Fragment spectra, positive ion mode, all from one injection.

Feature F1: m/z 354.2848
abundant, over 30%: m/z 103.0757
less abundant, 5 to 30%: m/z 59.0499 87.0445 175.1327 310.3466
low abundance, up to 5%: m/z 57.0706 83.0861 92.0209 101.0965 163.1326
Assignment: C17H40NO6+; most likely C17H36O6 as [M+NH4]+. No structure assigned. Observed at 10.6 min.
Structure candidates for C17H36O6 [M+NH4]+, most likely first: CCCCOCCOCCOCOCCOCCOCCCC: 0.42; not listed: 0.58
Fragment ions: 57.0706: C4H9+; 59.0499: C3H7O+; 87.0445: C4H7O2+; 103.0757: C5H11O2+; 175.1327: C9H19O3+ (C8H21NO3 lost)

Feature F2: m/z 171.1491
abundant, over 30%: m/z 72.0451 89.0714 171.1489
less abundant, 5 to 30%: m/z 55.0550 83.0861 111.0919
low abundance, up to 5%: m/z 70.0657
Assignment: C9H19N2O+; most likely C9H18N2O as [M+H]+. No structure assigned. Observed at 10.6 min.
Structure candidates for C9H18N2O [M+H]+, most likely first: 3-Cyclohexyl-1,1-dimethylurea, CN(C)C(=O)NC1CCCCC1: 0.28; not listed: 0.72
Fragment ions: 55.0550: C4H7+ (C5H12N2O lost); 70.0657: C4H8N+ (C5H11NO lost); 72.0451: C3H6NO+ (C6H13N lost); 83.0861: C6H11+ (C3H8N2O lost); 89.0714: C3H9N2O+ (C6H10 lost); 111.0919: C6H11N2+ (C3H8O lost); 171.1489: precursor

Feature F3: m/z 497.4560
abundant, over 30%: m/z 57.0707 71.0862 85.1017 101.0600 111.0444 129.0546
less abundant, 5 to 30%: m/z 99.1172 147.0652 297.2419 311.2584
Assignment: Ion formula C31H61O4+; adduct and structure open. Likely class: Fatty Acyls. Observed at 10.6 min.
Fragment ions: 57.0707: C4H9+; 71.0862: C5H11+; 85.1017: C6H13+; 99.1172: C7H15+; 101.0600: C5H9O2+; 111.0444: C6H7O2+; 129.0546: C6H9O3+; 147.0652: C6H11O4+; 311.2584: C19H35O3+ (C12H26O lost)

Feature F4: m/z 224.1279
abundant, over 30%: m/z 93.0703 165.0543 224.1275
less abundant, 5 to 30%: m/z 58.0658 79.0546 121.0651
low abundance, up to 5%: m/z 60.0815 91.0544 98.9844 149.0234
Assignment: Ion formula C12H18NO3+; adduct and structure open. Observed at 10.6 min.
Structure candidates for C12H18NO3 [M]+, most likely first: tyrosine betaine, C[N+](C)(C)C(Cc1ccc(O)cc1)C(=O)O: 0.10; C[N+](C)(C)CC(OC(=O)O)c1ccccc1 (in silico): 0.05; not listed: 0.85
Fragment ions: 58.0658: C3H8N+ (C9H10O3 lost); 60.0815: C3H10N+ (C9H8O3 lost); 79.0546: C6H7+ (C6H11NO3 lost); 91.0544: C7H7+ (C5H11NO3 lost); 93.0703: C7H9+ (C5H9NO3 lost); 121.0651: C8H9O+ (C4H9NO2 lost); 165.0543: C9H9O3+ (C3H9N lost); 224.1275: precursor

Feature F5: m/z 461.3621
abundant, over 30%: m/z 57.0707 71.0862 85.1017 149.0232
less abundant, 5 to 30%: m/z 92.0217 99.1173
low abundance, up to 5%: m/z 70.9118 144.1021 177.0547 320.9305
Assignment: Ion formula C29H49O4+; adduct and structure open. Likely class: Benzene and substituted derivatives. Observed at 10.7 min.
Fragment ions: 57.0707: C4H9+; 71.0862: C5H11+; 85.1017: C6H13+; 99.1173: C7H15+; 149.0232: C8H5O3+

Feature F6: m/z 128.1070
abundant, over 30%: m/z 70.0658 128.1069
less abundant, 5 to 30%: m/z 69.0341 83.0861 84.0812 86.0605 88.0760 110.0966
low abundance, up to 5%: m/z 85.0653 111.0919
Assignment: Ion formula C7H14NO+; adduct and structure open. Observed at 10.7 min.
Fragment ions: 69.0341: C4H5O+ (C3H9N lost); 70.0658: C4H8N+ (C3H6O lost); 83.0861: C6H11+ (CH3NO lost); 84.0812: C5H10N+ (C2H4O lost); 86.0605: C4H8NO+ (C3H6 lost); 88.0760: C4H10NO+ (C3H4 lost); 110.0966: C7H12N+ (H2O lost); 128.1069: precursor

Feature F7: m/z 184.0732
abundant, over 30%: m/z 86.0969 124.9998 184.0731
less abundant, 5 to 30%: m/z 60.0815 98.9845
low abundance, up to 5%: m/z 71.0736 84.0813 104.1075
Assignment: Ion formula C5H15NO4P+; adduct and structure open. Observed at 10.7 min.
Fragment ions: 60.0815: C3H10N+ (C2H5O4P lost); 84.0813: C5H10N+ (H5O4P lost); 86.0969: C5H12N+ (H3PO4 lost); 98.9845: H4O4P+ (C5H11N lost); 124.9998: C2H6O4P+ (C3H9N lost); 184.0731: precursor

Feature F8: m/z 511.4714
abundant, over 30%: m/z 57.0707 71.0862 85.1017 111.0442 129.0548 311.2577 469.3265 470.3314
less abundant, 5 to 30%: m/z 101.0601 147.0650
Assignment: Ion formula C32H63O4+; adduct and structure open. Likely class: Fatty Acyls. Observed at 10.7 min.
Fragment ions: 57.0707: C4H9+; 71.0862: C5H11+; 85.1017: C6H13+; 101.0601: C5H9O2+; 111.0442: C6H7O2+; 129.0548: C6H9O3+; 147.0650: C6H11O4+

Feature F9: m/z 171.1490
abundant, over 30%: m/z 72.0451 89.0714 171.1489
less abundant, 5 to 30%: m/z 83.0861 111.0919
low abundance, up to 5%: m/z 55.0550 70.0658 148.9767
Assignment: C9H19N2O+; most likely C9H18N2O as [M+H]+. No structure assigned. Observed at 10.7 min.
Structure candidates for C9H18N2O [M+H]+, most likely first: 3-Cyclohexyl-1,1-dimethylurea, CN(C)C(=O)NC1CCCCC1: 0.28; not listed: 0.72
Fragment ions: 55.0550: C4H7+ (C5H12N2O lost); 70.0658: C4H8N+ (C5H11NO lost); 72.0451: C3H6NO+ (C6H13N lost); 83.0861: C6H11+ (C3H8N2O lost); 89.0714: C3H9N2O+ (C6H10 lost); 111.0919: C6H11N2+ (C3H8O lost); 171.1489: precursor

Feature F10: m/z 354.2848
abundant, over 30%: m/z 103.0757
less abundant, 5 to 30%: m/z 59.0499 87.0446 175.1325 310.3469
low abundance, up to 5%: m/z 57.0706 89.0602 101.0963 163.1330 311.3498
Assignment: C17H40NO6+; most likely C17H36O6 as [M+NH4]+. No structure assigned. Likely class: Organooxygen compounds. Observed at 10.7 min.
Structure candidates for C17H36O6 [M+NH4]+, most likely first: CCCCOCCOCCOCOCCOCCOCCCC: 0.42; not listed: 0.58
Fragment ions: 57.0706: C4H9+; 59.0499: C3H7O+; 87.0446: C4H7O2+; 101.0963: C6H13O+; 103.0757: C5H11O2+; 175.1325: C9H19O3+ (C8H21NO3 lost)

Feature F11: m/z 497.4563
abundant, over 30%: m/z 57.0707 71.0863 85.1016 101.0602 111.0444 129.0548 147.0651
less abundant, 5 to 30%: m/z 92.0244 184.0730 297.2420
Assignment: Ion formula C31H61O4+; adduct and structure open. Likely class: Fatty Acyls. Observed at 10.8 min.
Fragment ions: 57.0707: C4H9+; 71.0863: C5H11+; 85.1016: C6H13+; 101.0602: C5H9O2+; 111.0444: C6H7O2+; 129.0548: C6H9O3+; 147.0651: C6H11O4+

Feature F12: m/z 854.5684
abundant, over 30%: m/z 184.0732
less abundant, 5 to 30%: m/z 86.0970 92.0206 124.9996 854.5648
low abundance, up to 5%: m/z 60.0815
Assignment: PC 42:10, C50H80NO8P, [M+H]+; phosphatidylcholine by its class-specific fragments. Observed at 10.8 min.
Fragment ions: 86.0970: C5H12N+; 124.9996: C2H6O4P+; 184.0732: C5H15NO4P+; 854.5648: precursor

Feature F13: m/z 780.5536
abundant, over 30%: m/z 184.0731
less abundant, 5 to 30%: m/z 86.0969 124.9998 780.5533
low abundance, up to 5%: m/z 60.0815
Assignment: phosphatidylcholine; PC 36:5; C44H78NO8P; [M+H]+. Only the total of carbons and double bonds is known. Observed at 10.8 min.
Fragment ions: 86.0969: C5H12N+; 124.9998: C2H6O4P+; 184.0731: C5H15NO4P+; 780.5533: precursor

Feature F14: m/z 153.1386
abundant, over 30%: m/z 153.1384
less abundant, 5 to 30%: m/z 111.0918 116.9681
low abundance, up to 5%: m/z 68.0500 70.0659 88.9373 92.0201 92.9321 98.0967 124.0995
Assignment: Ion formula C9H17N2+; adduct and structure open. Observed at 10.8 min.
Fragment ions: 68.0500: C4H6N+ (C5H11N lost); 70.0659: C4H8N+ (C5H9N lost); 98.0967: C6H12N+ (C3H5N lost); 111.0918: C6H11N2+ (C3H6 lost); 153.1384: precursor

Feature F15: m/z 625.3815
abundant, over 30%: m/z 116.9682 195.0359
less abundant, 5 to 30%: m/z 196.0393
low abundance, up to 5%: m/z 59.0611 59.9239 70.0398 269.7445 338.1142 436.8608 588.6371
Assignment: No annotation. Observed at 10.8 min.

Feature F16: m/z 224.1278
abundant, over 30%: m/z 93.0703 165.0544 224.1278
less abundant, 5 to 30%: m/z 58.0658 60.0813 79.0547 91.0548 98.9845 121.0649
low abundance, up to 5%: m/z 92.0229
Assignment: Ion formula C12H18NO3+; adduct and structure open. Observed at 10.8 min.
Structure candidates for C12H18NO3 [M]+, most likely first: tyrosine betaine, C[N+](C)(C)C(Cc1ccc(O)cc1)C(=O)O: 0.10; C[N+](C)(C)CC(OC(=O)O)c1ccccc1 (in silico): 0.05; not listed: 0.85
Fragment ions: 58.0658: C3H8N+ (C9H10O3 lost); 60.0813: C3H10N+ (C9H8O3 lost); 79.0547: C6H7+ (C6H11NO3 lost); 91.0548: C7H7+ (C5H11NO3 lost); 93.0703: C7H9+ (C5H9NO3 lost); 121.0649: C8H9O+ (C4H9NO2 lost); 165.0544: C9H9O3+ (C3H9N lost); 224.1278: precursor

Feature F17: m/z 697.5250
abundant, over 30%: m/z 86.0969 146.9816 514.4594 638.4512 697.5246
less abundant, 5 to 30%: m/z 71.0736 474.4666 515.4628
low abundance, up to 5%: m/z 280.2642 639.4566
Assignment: Lipid SM 32:1;O2 (C37H75N2O6P, [M+Na]+); chains and positions are not fixed. Observed at 10.8 min.
Fragment ions: 86.0969: C5H12N+; 146.9816: C2H5NaO4P+; 280.2642: C18H34NO+; 514.4594: C32H61NNaO2+ (C5H14NO4P lost); 697.5246: precursor

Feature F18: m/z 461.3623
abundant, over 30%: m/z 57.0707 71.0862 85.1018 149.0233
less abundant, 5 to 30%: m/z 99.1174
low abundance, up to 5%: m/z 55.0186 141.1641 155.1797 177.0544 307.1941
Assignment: Ion formula C29H49O4+; adduct and structure open. Likely class: Benzene and substituted derivatives. Observed at 10.8 min.
Fragment ions: 57.0707: C4H9+; 71.0862: C5H11+; 85.1018: C6H13+; 99.1174: C7H15+; 141.1641: C10H21+; 149.0233: C8H5O3+

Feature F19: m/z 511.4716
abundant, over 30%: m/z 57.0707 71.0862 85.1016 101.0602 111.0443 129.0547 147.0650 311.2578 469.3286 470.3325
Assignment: Ion formula C32H63O4+; adduct and structure open. Likely class: Fatty Acyls. Observed at 10.9 min.
Fragment ions: 57.0707: C4H9+; 71.0862: C5H11+; 85.1016: C6H13+; 101.0602: C5H9O2+; 111.0443: C6H7O2+; 129.0547: C6H9O3+; 147.0650: C6H11O4+

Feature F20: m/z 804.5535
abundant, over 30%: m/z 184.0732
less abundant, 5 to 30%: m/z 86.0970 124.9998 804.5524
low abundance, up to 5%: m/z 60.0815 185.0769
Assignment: Lipid: PC 38:7 (C46H78NO8P, [M+H]+). Only the total of carbons and double bonds is known. Observed at 10.9 min.
Fragment ions: 86.0970: C5H12N+; 124.9998: C2H6O4P+; 184.0732: C5H15NO4P+; 804.5524: precursor

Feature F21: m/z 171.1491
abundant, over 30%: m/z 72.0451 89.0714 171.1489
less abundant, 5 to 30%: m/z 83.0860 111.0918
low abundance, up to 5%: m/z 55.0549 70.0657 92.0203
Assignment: C9H19N2O+; most likely C9H18N2O as [M+H]+. No structure assigned. Observed at 10.9 min.
Structure candidates for C9H18N2O [M+H]+, most likely first: 3-Cyclohexyl-1,1-dimethylurea, CN(C)C(=O)NC1CCCCC1: 0.28; not listed: 0.72
Fragment ions: 55.0549: C4H7+ (C5H12N2O lost); 70.0657: C4H8N+ (C5H11NO lost); 72.0451: C3H6NO+ (C6H13N lost); 83.0860: C6H11+ (C3H8N2O lost); 89.0714: C3H9N2O+ (C6H10 lost); 111.0918: C6H11N2+ (C3H8O lost); 171.1489: precursor

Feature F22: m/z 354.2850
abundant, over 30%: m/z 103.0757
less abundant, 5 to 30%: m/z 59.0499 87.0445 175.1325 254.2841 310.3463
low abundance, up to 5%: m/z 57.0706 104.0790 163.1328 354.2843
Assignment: C17H40NO6+; most likely C17H36O6 as [M+NH4]+. No structure assigned. Likely class: Organooxygen compounds. Observed at 10.9 min.
Structure candidates for C17H36O6 [M+NH4]+, most likely first: CCCCOCCOCCOCOCCOCCOCCCC: 0.42; not listed: 0.58
Fragment ions: 57.0706: C4H9+; 59.0499: C3H7O+; 87.0445: C4H7O2+; 103.0757: C5H11O2+; 163.1328: C8H19O3+ (C9H21NO3 lost); 175.1325: C9H19O3+ (C8H21NO3 lost); 354.2843: precursor

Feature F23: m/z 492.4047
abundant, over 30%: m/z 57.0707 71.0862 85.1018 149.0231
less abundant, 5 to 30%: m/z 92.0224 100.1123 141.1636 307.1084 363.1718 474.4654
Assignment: Ion formula C30H54NO4+; adduct and structure open. Observed at 10.9 min.
Fragment ions: 57.0707: C4H9+; 71.0862: C5H11+; 85.1018: C6H13+; 141.1636: C10H21+; 149.0231: C8H5O3+

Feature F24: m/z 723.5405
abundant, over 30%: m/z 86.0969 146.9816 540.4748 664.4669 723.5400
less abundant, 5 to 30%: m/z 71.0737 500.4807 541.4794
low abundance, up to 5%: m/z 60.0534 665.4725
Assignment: Lipid SM 34:2;O2 (C39H77N2O6P, [M+Na]+); chains and positions are not fixed. Observed at 10.9 min.
Fragment ions: 86.0969: C5H12N+; 146.9816: C2H5NaO4P+; 500.4807: C32H63NNaO+; 540.4748: C34H63NNaO2+ (C5H14NO4P lost); 723.5400: precursor

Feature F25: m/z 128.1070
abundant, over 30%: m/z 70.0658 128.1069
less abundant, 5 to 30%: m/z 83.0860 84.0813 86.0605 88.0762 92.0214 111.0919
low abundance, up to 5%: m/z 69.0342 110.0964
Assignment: Ion formula C7H14NO+; adduct and structure open. Observed at 10.9 min.
Fragment ions: 69.0342: C4H5O+ (C3H9N lost); 70.0658: C4H8N+ (C3H6O lost); 83.0860: C6H11+ (CH3NO lost); 84.0813: C5H10N+ (C2H4O lost); 86.0605: C4H8NO+ (C3H6 lost); 88.0762: C4H10NO+ (C3H4 lost); 110.0964: C7H12N+ (H2O lost); 128.1069: precursor

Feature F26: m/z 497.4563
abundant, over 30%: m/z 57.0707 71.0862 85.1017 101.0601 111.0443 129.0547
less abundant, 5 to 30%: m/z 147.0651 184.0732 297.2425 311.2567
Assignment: Ion formula C31H61O4+; adduct and structure open. Likely class: Fatty Acyls. Observed at 11.0 min.
Fragment ions: 57.0707: C4H9+; 71.0862: C5H11+; 85.1017: C6H13+; 101.0601: C5H9O2+; 111.0443: C6H7O2+; 129.0547: C6H9O3+; 147.0651: C6H11O4+; 297.2425: C18H33O3+

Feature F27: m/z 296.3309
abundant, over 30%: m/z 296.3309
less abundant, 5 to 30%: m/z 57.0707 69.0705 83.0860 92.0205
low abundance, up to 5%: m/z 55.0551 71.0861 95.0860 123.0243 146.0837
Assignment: Ion formula C20H42N+; adduct and structure open. Observed at 11.0 min.
Fragment ions: 55.0551: C4H7+; 57.0707: C4H9+; 69.0705: C5H9+; 71.0861: C5H11+; 83.0860: C6H11+; 95.0860: C7H11+; 296.3309: precursor

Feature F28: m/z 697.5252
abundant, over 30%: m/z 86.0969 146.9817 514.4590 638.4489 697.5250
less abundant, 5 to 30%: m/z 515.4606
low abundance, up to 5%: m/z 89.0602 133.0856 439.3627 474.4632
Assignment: Lipid SM 32:1;O2 (C37H75N2O6P, [M+Na]+); chains and positions are not fixed. Observed at 11.0 min.
Fragment ions: 86.0969: C5H12N+; 146.9817: C2H5NaO4P+; 514.4590: C32H61NNaO2+ (C5H14NO4P lost); 697.5250: precursor

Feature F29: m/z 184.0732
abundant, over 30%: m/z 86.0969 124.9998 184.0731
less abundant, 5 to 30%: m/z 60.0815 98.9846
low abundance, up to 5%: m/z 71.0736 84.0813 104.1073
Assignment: Ion formula C5H15NO4P+; adduct and structure open. May be an in-source fragment. Observed at 11.0 min.
Fragment ions: 60.0815: C3H10N+ (C2H5O4P lost); 86.0969: C5H12N+ (H3PO4 lost); 98.9846: H4O4P+ (C5H11N lost); 124.9998: C2H6O4P+ (C3H9N lost); 184.0731: precursor

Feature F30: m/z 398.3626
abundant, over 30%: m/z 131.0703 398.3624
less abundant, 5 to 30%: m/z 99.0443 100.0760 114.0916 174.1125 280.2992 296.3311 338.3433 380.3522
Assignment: Formula only (level 4): C24H47NO3, [M+H]+. Observed at 11.0 min.
Fragment ions: 99.0443: C5H7O2+; 100.0760: C5H10NO+; 114.0916: C6H12NO+; 131.0703: C6H11O3+; 174.1125: C8H16NO3+; 296.3311: C20H42N+ (C4H6O3 lost); 338.3433: C22H44NO+ (C2H4O2 lost); 380.3522: C24H46NO2+ (H2O lost); 398.3624: precursor

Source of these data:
Species: Homo sapiens
Mass spectrometer: Q-Exactive MS
Study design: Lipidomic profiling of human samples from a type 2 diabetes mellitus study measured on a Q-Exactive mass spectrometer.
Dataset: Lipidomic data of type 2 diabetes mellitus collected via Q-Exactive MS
